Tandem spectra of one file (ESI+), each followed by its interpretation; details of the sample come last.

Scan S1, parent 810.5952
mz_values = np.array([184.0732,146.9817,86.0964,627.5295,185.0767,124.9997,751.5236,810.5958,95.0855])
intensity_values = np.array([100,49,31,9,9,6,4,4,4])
ion = ["C5H15NO4P+","","C5H12N+","","","C2H6O4P+","C43H76O8P+ loss of C3H9N","C46H85NO8P+ (precursor)","C7H11+"]
Which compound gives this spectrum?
Likely formula C46H84NO8P ([M+H]+, ion C46H85NO8P+). (p = 0.91). tR 9.8 min.

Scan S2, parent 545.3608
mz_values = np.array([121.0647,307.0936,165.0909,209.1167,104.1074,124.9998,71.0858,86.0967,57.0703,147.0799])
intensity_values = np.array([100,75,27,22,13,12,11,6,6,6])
ion = ["C8H9O+","C12H20O7P+","C10H13O2+","C12H17O3+","","C2H6O4P+","C5H11+","","C4H9+","C10H11O+"]
What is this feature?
Likely formula C29H53O7P ([M+H]+, ion C29H54O7P+). (p = 0.98). tR 9.8 min.

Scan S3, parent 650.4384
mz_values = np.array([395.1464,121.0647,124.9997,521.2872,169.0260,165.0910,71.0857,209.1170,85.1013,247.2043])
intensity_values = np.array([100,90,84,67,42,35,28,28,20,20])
ion = ["C16H28O9P+","C8H9O+","C2H6O4P+","C25H46O9P+","C4H10O5P+","C10H13O2+","C5H11+","C12H17O3+","C6H13+",""]
What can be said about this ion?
Likely formula C33H61O9P ([M+NH4]+, ion C33H65NO9P+). (p = 0.92). tR 9.8 min.

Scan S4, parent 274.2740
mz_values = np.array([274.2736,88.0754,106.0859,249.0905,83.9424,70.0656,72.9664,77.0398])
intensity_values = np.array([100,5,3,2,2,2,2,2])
ion = ["C16H36NO2+ (precursor)","C4H10NO+","C4H12NO2+","","","C4H8N+","",""]
Identity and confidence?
Composition C16H36NO2+; not identified further. (p = 1.00). tR 9.8 min.
Candidates, with the chance of each: 0.30 Palmitic acid, CCCCCCCCCCCCCCCC(=O)O as [M+NH4]+ | 0.29 Lauryldiethanolamine, CCCCCCCCCCCCN(CCO)CCO as [M+H]+ | 0.41 something else

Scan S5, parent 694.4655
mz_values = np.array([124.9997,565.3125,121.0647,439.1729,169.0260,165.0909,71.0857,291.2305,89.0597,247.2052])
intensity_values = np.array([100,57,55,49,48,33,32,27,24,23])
ion = ["C2H6O4P+","C27H50O10P+","C8H9O+","C18H32O10P+","C4H10O5P+","C10H13O2+","C5H11+","C19H31O2+","","C17H27O+"]
What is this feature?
Likely formula C35H65O10P ([M+NH4]+, ion C35H69NO10P+). (p = 0.91). tR 9.7 min.

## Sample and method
Organism or sample type: Homo sapiens
MS platform: Q Exactive
Study design: NIST SRM 1950 human serum was extracted and serially diluted to benchmark feature-based molecular networking. Dilution factors were run in triplicate with control samples, blanks, QCs and washes.
Extract: 80% ethanol
Method: C18 Polar column, Q Exactive, LC-MS/MS
Dose: dilution factor 1
Material: serum (NIST SRM 1950)
Data set: NIST 1950 Serum SRM serial dilution analyzed with Feature Based Molecular Networking
